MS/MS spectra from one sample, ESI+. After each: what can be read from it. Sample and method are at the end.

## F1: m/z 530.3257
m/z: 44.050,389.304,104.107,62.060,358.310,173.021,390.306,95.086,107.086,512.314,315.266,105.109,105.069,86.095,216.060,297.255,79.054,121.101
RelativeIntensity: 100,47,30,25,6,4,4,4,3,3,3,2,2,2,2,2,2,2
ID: Fragments are those of a lysophosphatidylethanolamine. Mass fits LPE 22:4, C27H48NO7P, as [M+H]+. Double-bond position and branching are not determined.
Peak assignments: m/z 44.050 C2H6N+ | m/z 62.060 C2H8NO+ | m/z 95.086 C7H11+ | m/z 173.021 C3H10O6P+ | m/z 358.310 C24H40NO+ | m/z 389.304 C25H41O3+

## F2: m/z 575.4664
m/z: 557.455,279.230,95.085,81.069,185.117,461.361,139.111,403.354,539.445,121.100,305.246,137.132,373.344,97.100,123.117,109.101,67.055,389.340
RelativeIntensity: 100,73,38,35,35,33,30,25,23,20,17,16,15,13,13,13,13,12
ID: Formula only (level 4): ion C36H63O5+; adduct uncertain.
Peak assignments: m/z 67.055 C5H7+ | m/z 81.069 C6H9+ | m/z 95.085 C7H11+ | m/z 97.100 C7H13+ | m/z 109.101 C8H13+ | m/z 121.100 C9H13+ | m/z 123.117 C9H15+ | m/z 137.132 C10H17+ | m/z 139.111 C9H15O+ | m/z 185.117 C10H17O3+ | m/z 279.230 C18H31O2+ | m/z 305.246 C20H33O2+ | m/z 373.344 C26H45O+ | m/z 389.340 C26H45O2+ | m/z 403.354 C27H47O2+ | m/z 461.361 C29H49O4+ | m/z 539.445 C36H59O3+ | m/z 557.455 C36H61O4+

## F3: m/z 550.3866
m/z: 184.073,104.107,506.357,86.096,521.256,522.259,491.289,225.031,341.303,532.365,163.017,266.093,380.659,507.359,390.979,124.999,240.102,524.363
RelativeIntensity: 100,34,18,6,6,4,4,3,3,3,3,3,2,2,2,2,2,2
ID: Lipid: LPC 20:1 (C28H56NO7P, [M+H]+).
Peak assignments: m/z 86.096 C5H12N+ | m/z 104.107 C5H14NO+ | m/z 184.073 C5H15NO4P+ | m/z 506.357 C26H53NO6P+

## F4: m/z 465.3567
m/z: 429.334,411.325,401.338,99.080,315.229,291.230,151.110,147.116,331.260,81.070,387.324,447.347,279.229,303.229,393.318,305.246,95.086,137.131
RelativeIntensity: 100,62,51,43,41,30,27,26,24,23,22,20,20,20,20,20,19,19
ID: Ion formula C28H49O5+; adduct and structure open. Confidence 0.96.
Peak assignments: m/z 81.070 C6H9+ | m/z 95.086 C7H11+ | m/z 99.080 C6H11O+ | m/z 147.116 C11H15+ | m/z 151.110 C10H15O+ | m/z 291.230 C19H31O2+ | m/z 303.229 C20H31O2+ | m/z 305.246 C20H33O2+ | m/z 331.260 C22H35O2+ | m/z 387.324 C26H43O2+ | m/z 401.338 C27H45O2+ | m/z 411.325 C28H43O2+ | m/z 429.334 C28H45O3+ | m/z 447.347 C28H47O4+

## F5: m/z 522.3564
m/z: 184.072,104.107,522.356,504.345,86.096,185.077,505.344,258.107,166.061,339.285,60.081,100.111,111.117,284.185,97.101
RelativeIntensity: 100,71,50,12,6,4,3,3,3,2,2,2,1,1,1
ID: Level 3: LPC 18:1 | C26H52NO7P | [M+H]+. Double-bond position and branching are not determined.
Peak assignments: m/z 86.096 C5H12N+ | m/z 104.107 C5H14NO+ | m/z 184.072 C5H15NO4P+ | m/z 504.345 C26H51NO6P+ | m/z 522.356 C26H53NO7P+ (precursor)

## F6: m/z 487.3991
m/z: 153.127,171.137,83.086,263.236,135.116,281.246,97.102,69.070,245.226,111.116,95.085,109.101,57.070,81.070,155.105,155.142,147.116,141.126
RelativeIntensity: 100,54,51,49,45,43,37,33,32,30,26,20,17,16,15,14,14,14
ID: Ion C28H55O6+, likely [M+H]+ of C28H54O6; structure open. Confidence 0.97.
Ranked candidates for C28H54O6 [M+H]+: CCCCCCCCC(O)C(CCCCCCCC(=O)O)OC(=O)CC(C)CCCC(C)(C)O (0.14) | CCCCCCCCC(OC(=O)CC(C)CCCC(C)(C)O)C(O)CCCCCCCC(=O)O (0.08) | none of these (0.78)
Peak assignments: m/z 57.070 C4H9+ | m/z 69.070 C5H9+ | m/z 81.070 C6H9+ | m/z 83.086 C6H11+ | m/z 95.085 C7H11+ | m/z 97.102 C7H13+ | m/z 109.101 C8H13+ | m/z 111.116 C8H15+ | m/z 135.116 C10H15+ | m/z 141.126 C9H17O+ | m/z 147.116 C11H15+ | m/z 153.127 C10H17O+ | m/z 155.105 C9H15O2+ | m/z 155.142 C10H19O+ | m/z 171.137 C10H19O2+ | m/z 245.226 C18H29+ | m/z 263.236 C18H31O+ | m/z 281.246 C18H33O2+

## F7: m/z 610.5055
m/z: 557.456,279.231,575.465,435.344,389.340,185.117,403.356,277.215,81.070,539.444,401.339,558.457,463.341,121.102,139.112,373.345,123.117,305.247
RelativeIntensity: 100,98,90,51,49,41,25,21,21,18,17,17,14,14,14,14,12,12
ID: Ion C36H68NO6+, likely [M+NH4]+ of C36H64O6; structure open. Confidence 0.97.
Peak assignments: m/z 81.070 C6H9+ | m/z 121.102 C9H13+ | m/z 123.117 C9H15+ | m/z 139.112 C9H15O+ | m/z 185.117 C10H17O3+ | m/z 277.215 C18H29O2+ | m/z 279.231 C18H31O2+ | m/z 305.247 C20H33O2+ | m/z 373.345 C26H45O+ | m/z 389.340 C26H45O2+ | m/z 403.356 C27H47O2+ | m/z 435.344 C27H47O4+ | m/z 539.444 C36H59O3+ | m/z 557.456 C36H61O4+ | m/z 575.465 C36H63O5+

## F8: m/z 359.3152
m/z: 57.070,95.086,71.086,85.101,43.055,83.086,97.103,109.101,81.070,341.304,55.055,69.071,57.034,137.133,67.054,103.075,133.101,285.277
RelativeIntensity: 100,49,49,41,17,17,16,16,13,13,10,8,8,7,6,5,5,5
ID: C21H42O4, seen as [M+H]+: MG 18:0. Branching and the place of the chain on the backbone are not determined.
Peak assignments: m/z 55.055 C4H7+ | m/z 57.034 C3H5O+ | m/z 57.070 C4H9+ | m/z 67.054 C5H7+ | m/z 69.071 C5H9+ | m/z 71.086 C5H11+ | m/z 81.070 C6H9+ | m/z 83.086 C6H11+ | m/z 85.101 C6H13+ | m/z 95.086 C7H11+ | m/z 109.101 C8H13+ | m/z 137.133 C10H17+ | m/z 341.304 C21H41O3+

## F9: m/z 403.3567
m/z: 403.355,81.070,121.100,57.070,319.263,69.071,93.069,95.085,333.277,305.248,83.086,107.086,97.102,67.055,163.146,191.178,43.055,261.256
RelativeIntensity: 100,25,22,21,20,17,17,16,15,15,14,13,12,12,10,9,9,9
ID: Ion formula C27H47O2+; adduct and structure open. Confidence 0.97.
Peak assignments: m/z 43.055 C3H7+ | m/z 57.070 C4H9+ | m/z 67.055 C5H7+ | m/z 69.071 C5H9+ | m/z 81.070 C6H9+ | m/z 83.086 C6H11+ | m/z 93.069 C7H9+ | m/z 95.085 C7H11+ | m/z 97.102 C7H13+ | m/z 107.086 C8H11+ | m/z 121.100 C9H13+ | m/z 191.178 C14H23+ | m/z 261.256 C19H33+ | m/z 305.248 C20H33O2+ | m/z 319.263 C21H35O2+ | m/z 333.277 C22H37O2+ | m/z 403.355 C27H47O2+ (precursor)

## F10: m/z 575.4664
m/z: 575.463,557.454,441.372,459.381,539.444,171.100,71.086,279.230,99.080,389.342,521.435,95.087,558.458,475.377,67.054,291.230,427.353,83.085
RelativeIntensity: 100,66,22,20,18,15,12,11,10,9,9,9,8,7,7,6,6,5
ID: Ion formula probably C36H63O5+. Confidence 0.80.
Peak assignments: m/z 67.054 C5H7+ | m/z 71.086 C5H11+ | m/z 83.085 C6H11+ | m/z 99.080 C6H11O+ | m/z 171.100 C9H15O3+ | m/z 279.230 C18H31O2+ | m/z 291.230 C19H31O2+ | m/z 389.342 C26H45O2+ | m/z 441.372 C30H49O2+ | m/z 459.381 C30H51O3+ | m/z 475.377 C30H51O4+ | m/z 521.435 C36H57O2+ | m/z 539.444 C36H59O3+ | m/z 557.454 C36H61O4+ | m/z 575.463 C36H63O5+ (precursor)

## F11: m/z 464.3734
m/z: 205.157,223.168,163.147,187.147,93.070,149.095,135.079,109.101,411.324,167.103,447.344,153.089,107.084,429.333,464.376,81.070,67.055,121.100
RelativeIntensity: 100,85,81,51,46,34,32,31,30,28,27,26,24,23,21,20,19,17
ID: Ion formula probably C28H50NO4+. Confidence 0.89.
Peak assignments: m/z 67.055 C5H7+ | m/z 81.070 C6H9+ | m/z 93.070 C7H9+ | m/z 109.101 C8H13+ | m/z 121.100 C9H13+ | m/z 135.079 C9H11O+ | m/z 149.095 C10H13O+ | m/z 153.089 C9H13O2+ | m/z 163.147 C12H19+ | m/z 187.147 C14H19+ | m/z 205.157 C14H21O+ | m/z 223.168 C14H23O2+ | m/z 411.324 C28H43O2+ | m/z 429.333 C28H45O3+ | m/z 447.344 C28H47O4+ | m/z 464.376 C28H50NO4+ (precursor)

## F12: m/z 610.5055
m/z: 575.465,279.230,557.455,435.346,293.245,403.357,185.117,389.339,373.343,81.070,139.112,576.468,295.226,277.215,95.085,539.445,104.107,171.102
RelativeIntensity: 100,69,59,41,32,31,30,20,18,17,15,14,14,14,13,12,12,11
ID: Ion C36H68NO6+, likely [M+NH4]+ of C36H64O6; structure open. Confidence 0.97.
Peak assignments: m/z 81.070 C6H9+ | m/z 95.085 C7H11+ | m/z 139.112 C9H15O+ | m/z 171.102 C9H15O3+ | m/z 185.117 C10H17O3+ | m/z 277.215 C18H29O2+ | m/z 279.230 C18H31O2+ | m/z 293.245 C19H33O2+ | m/z 295.226 C18H31O3+ | m/z 373.343 C26H45O+ | m/z 389.339 C26H45O2+ | m/z 403.357 C27H47O2+ | m/z 435.346 C27H47O4+ | m/z 539.445 C36H59O3+ | m/z 557.455 C36H61O4+ | m/z 575.465 C36H63O5+

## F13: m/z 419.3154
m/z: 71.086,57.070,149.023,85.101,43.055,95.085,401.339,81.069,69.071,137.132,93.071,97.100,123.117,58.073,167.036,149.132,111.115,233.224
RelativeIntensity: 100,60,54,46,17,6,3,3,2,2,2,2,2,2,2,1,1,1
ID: Bis(3,5,5-trimethylhexyl) phthalate, C26H42O4, [M+H]+, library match (level 2). SMILES CC(CCOC(=O)c1ccccc1C(=O)OCCC(C)CC(C)(C)C)CC(C)(C)C The spectrum does not separate it from Maxacalcitol (C=C1C(=CC=C2CCCC3(C)C2CCC3C(C)OCCC(C)(C)O)CC(O)CC1O).
Peak assignments: m/z 43.055 C3H7+ | m/z 57.070 C4H9+ | m/z 71.086 C5H11+ | m/z 85.101 C6H13+ | m/z 149.023 C8H5O3+

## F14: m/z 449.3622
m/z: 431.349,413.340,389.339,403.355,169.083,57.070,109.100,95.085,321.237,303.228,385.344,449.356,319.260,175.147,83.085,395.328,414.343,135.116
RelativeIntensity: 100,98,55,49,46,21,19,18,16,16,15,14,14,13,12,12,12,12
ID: Ion formula C28H49O4+; adduct and structure open. Confidence 0.96.
Peak assignments: m/z 57.070 C4H9+ | m/z 83.085 C6H11+ | m/z 95.085 C7H11+ | m/z 109.100 C8H13+ | m/z 135.116 C10H15+ | m/z 175.147 C13H19+ | m/z 385.344 C27H45O+ | m/z 389.339 C26H45O2+ | m/z 395.328 C28H43O+ | m/z 403.355 C27H47O2+ | m/z 413.340 C28H45O2+ | m/z 431.349 C28H47O3+ | m/z 449.356 C28H49O4+ (precursor)

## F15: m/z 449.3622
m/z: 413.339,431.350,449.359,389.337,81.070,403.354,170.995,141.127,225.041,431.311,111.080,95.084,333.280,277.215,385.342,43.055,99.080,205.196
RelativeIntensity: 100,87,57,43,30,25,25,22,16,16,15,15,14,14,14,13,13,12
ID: Ion formula C28H49O4+; adduct and structure open. Confidence 1.00.
Ranked candidates for C28H48O4 [M+H]+: Typhasterol, CC(C)C(C)C(O)C(O)C(C)C1CCC2C3CC(=O)C4CC(O)CCC4(C)C3CCC12C (0.41) | none of these (0.59)
Peak assignments: m/z 43.055 C3H7+ | m/z 81.070 C6H9+ | m/z 95.084 C7H11+ | m/z 99.080 C6H11O+ | m/z 111.080 C7H11O+ | m/z 141.127 C9H17O+ | m/z 205.196 C15H25+ | m/z 277.215 C18H29O2+ | m/z 333.280 C22H37O2+ | m/z 403.354 C27H47O2+ | m/z 413.339 C28H45O2+ | m/z 431.350 C28H47O3+ | m/z 449.359 C28H49O4+ (precursor)

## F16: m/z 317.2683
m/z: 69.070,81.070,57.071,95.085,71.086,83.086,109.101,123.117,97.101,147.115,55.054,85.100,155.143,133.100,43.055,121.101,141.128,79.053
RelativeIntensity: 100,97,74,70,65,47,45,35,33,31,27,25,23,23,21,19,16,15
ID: Level 3: C18H36O4 | [M+H]+ | 9,10-Dihydroxystearic acid or isomer | CCCCCCCCC(O)C(O)CCCCCCCC(=O)O Shorthand FA 18:0;O2. Chain, branch and double-bond positions are not determined.
Peak assignments: m/z 55.054 C4H7+ | m/z 57.071 C4H9+ | m/z 69.070 C5H9+ | m/z 71.086 C5H11+ | m/z 81.070 C6H9+ | m/z 83.086 C6H11+ | m/z 95.085 C7H11+ | m/z 97.101 C7H13+ | m/z 109.101 C8H13+

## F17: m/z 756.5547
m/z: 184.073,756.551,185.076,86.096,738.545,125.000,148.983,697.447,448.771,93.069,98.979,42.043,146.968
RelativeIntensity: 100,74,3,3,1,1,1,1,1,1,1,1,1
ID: Lipid: PC 34:3 (C42H78NO8P, [M+H]+).
Peak assignments: m/z 184.073 C5H15NO4P+ | m/z 756.551 C42H79NO8P+ (precursor)

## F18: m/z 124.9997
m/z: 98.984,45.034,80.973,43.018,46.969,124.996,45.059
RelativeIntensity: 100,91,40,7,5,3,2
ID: Ion formula C2H6O4P+; adduct and structure open. Possibly formed in the source. Confidence 0.99.
Peak assignments: m/z 43.018 C2H3O+ | m/z 45.034 C2H5O+ | m/z 80.973 H2O3P+ | m/z 98.984 H4O4P+

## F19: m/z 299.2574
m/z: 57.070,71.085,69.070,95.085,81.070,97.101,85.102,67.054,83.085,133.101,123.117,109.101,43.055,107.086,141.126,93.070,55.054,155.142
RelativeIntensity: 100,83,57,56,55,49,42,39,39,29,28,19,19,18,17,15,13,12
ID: Ion formula C18H35O3+; adduct and structure open. Confidence 1.00.
Peak assignments: m/z 43.055 C3H7+ | m/z 55.054 C4H7+ | m/z 57.070 C4H9+ | m/z 67.054 C5H7+ | m/z 69.070 C5H9+ | m/z 71.085 C5H11+ | m/z 81.070 C6H9+ | m/z 83.085 C6H11+ | m/z 85.102 C6H13+ | m/z 93.070 C7H9+ | m/z 95.085 C7H11+ | m/z 97.101 C7H13+ | m/z 107.086 C8H11+ | m/z 109.101 C8H13+ | m/z 123.117 C9H15+ | m/z 133.101 C10H13+ | m/z 141.126 C9H17O+ | m/z 155.142 C10H19O+

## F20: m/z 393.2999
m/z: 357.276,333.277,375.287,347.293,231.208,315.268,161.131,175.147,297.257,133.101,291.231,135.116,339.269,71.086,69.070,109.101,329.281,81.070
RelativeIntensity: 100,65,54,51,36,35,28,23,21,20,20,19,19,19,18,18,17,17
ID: Ion formula C24H41O4+; adduct and structure open. Confidence 0.99.
Peak assignments: m/z 69.070 C5H9+ | m/z 71.086 C5H11+ | m/z 81.070 C6H9+ | m/z 109.101 C8H13+ | m/z 133.101 C10H13+ | m/z 135.116 C10H15+ | m/z 161.131 C12H17+ | m/z 175.147 C13H19+ | m/z 291.231 C19H31O2+ | m/z 297.257 C22H33+ | m/z 315.268 C22H35O+ | m/z 329.281 C23H37O+ | m/z 333.277 C22H37O2+ | m/z 339.269 C24H35O+ | m/z 347.293 C23H39O2+ | m/z 357.276 C24H37O2+ | m/z 375.287 C24H39O3+

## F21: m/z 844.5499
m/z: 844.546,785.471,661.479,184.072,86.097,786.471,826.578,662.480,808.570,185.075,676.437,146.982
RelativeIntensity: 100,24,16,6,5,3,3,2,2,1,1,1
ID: Lipid PC 38:6;O (C46H80NO9P, [M+Na]+); chains and positions are not fixed. Confidence 0.94.
Peak assignments: m/z 86.097 C5H12N+ | m/z 785.471 C43H71NaO9P+ | m/z 786.471 C42H70NNaO9P+ | m/z 844.546 C46H80NNaO9P+ (precursor)

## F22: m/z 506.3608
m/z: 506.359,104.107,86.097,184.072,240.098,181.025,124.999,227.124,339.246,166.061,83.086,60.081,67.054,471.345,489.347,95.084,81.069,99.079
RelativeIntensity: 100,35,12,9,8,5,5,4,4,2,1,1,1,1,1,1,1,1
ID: Lipid LPC O-18:2 (C26H52NO6P, [M+H]+); chains and positions are not fixed. Confidence 0.90.
Peak assignments: m/z 83.086 C6H11+ | m/z 86.097 C5H12N+ | m/z 104.107 C5H14NO+ | m/z 124.999 C2H6O4P+ | m/z 181.025 C5H10O5P+ | m/z 184.072 C5H15NO4P+ | m/z 240.098 C8H19NO5P+ | m/z 506.359 C26H53NO6P+ (precursor)

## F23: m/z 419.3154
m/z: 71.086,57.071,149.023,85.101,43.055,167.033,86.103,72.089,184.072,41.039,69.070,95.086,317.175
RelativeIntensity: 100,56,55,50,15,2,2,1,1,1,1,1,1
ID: Level 2: Bis(3,5,5-trimethylhexyl) phthalate | C26H42O4 | [M+H]+ | CC(C)(C)CC(C)CCOC(=O)c1ccccc1C(=O)OCCC(C)CC(C)(C)C The spectrum does not separate it from Maxacalcitol (C=C1C(=CC=C2CCCC3(C)C2CCC3C(C)OCCC(C)(C)O)CC(O)CC1O).
Peak assignments: m/z 43.055 C3H7+ | m/z 57.071 C4H9+ | m/z 71.086 C5H11+ | m/z 85.101 C6H13+ | m/z 149.023 C8H5O3+ | m/z 167.033 C8H7O4+

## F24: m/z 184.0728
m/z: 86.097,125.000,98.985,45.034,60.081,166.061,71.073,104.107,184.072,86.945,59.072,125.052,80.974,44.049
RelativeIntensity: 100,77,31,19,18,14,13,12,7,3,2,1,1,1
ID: Ion formula C5H15NO4P+; adduct and structure open. Confidence 1.00.
Peak assignments: m/z 45.034 C2H5O+ | m/z 60.081 C3H10N+ | m/z 86.097 C5H12N+ | m/z 98.985 H4O4P+ | m/z 104.107 C5H14NO+ | m/z 125.000 C2H6O4P+ | m/z 184.072 C5H15NO4P+ (precursor)

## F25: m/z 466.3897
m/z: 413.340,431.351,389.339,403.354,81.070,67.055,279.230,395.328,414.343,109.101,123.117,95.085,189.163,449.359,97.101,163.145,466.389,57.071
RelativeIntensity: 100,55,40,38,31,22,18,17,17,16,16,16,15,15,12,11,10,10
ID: Ion formula C28H52NO4+; adduct and structure open. Confidence 1.00.
Peak assignments: m/z 67.055 C5H7+ | m/z 81.070 C6H9+ | m/z 95.085 C7H11+ | m/z 97.101 C7H13+ | m/z 109.101 C8H13+ | m/z 123.117 C9H15+ | m/z 189.163 C14H21+ | m/z 279.230 C18H31O2+ | m/z 389.339 C26H45O2+ | m/z 395.328 C28H43O+ | m/z 403.354 C27H47O2+ | m/z 413.340 C28H45O2+ | m/z 431.351 C28H47O3+ | m/z 449.359 C28H49O4+ | m/z 466.389 C28H52NO4+ (precursor)

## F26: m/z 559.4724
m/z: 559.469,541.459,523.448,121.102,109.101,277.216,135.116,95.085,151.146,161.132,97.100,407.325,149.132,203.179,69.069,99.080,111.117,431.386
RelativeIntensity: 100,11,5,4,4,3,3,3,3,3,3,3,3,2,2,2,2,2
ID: Ion formula probably C36H63O4+. Confidence 0.82.
Peak assignments: m/z 69.069 C5H9+ | m/z 95.085 C7H11+ | m/z 97.100 C7H13+ | m/z 99.080 C6H11O+ | m/z 109.101 C8H13+ | m/z 111.117 C8H15+ | m/z 121.102 C9H13+ | m/z 135.116 C10H15+ | m/z 149.132 C11H17+ | m/z 161.132 C12H17+ | m/z 203.179 C15H23+ | m/z 277.216 C18H29O2+ | m/z 431.386 C29H51O2+ | m/z 523.448 C36H59O2+ | m/z 541.459 C36H61O3+ | m/z 559.469 C36H63O4+ (precursor)

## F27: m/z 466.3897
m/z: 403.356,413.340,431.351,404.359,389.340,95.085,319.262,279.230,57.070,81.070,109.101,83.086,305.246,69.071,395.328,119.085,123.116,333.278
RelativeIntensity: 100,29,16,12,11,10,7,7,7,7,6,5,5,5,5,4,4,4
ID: Ion C28H52NO4+, likely [M+NH4]+ of C28H48O4; structure open. Confidence 0.97.
Peak assignments: m/z 57.070 C4H9+ | m/z 69.071 C5H9+ | m/z 81.070 C6H9+ | m/z 83.086 C6H11+ | m/z 95.085 C7H11+ | m/z 109.101 C8H13+ | m/z 119.085 C9H11+ | m/z 123.116 C9H15+ | m/z 279.230 C18H31O2+ | m/z 305.246 C20H33O2+ | m/z 319.262 C21H35O2+ | m/z 333.278 C22H37O2+ | m/z 389.340 C26H45O2+ | m/z 395.328 C28H43O+ | m/z 403.356 C27H47O2+ | m/z 413.340 C28H45O2+ | m/z 431.351 C28H47O3+

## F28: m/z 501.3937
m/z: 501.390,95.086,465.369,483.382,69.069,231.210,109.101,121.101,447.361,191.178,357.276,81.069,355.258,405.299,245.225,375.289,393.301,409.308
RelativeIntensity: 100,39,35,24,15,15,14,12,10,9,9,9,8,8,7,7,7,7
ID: Ion formula C32H53O4+; adduct and structure open. Confidence 0.97.
Peak assignments: m/z 69.069 C5H9+ | m/z 81.069 C6H9+ | m/z 95.086 C7H11+ | m/z 109.101 C8H13+ | m/z 121.101 C9H13+ | m/z 191.178 C14H23+ | m/z 231.210 C17H27+ | m/z 245.225 C18H29+ | m/z 357.276 C24H37O2+ | m/z 375.289 C24H39O3+ | m/z 393.301 C24H41O4+ | m/z 405.299 C25H41O4+ | m/z 447.361 C32H47O+ | m/z 465.369 C32H49O2+ | m/z 483.382 C32H51O3+ | m/z 501.390 C32H53O4+ (precursor)

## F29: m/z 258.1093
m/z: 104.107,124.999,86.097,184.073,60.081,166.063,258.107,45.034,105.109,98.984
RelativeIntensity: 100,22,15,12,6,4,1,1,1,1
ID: [M+H]+ of Glycero-3-phosphocholine (C8H20NO6P); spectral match. C[N+](C)(C)CCOP(=O)([O-])OCC(O)CO.
Peak assignments: m/z 45.034 C2H5O+ | m/z 60.081 C3H10N+ | m/z 86.097 C5H12N+ | m/z 98.984 H4O4P+ | m/z 104.107 C5H14NO+ | m/z 124.999 C2H6O4P+ | m/z 166.063 C5H13NO3P+ | m/z 184.073 C5H15NO4P+ | m/z 258.107 C8H21NO6P+ (precursor)

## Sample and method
Organism: Homo sapiens
Instrument: 6545 Q-TOF LC/MS
Project: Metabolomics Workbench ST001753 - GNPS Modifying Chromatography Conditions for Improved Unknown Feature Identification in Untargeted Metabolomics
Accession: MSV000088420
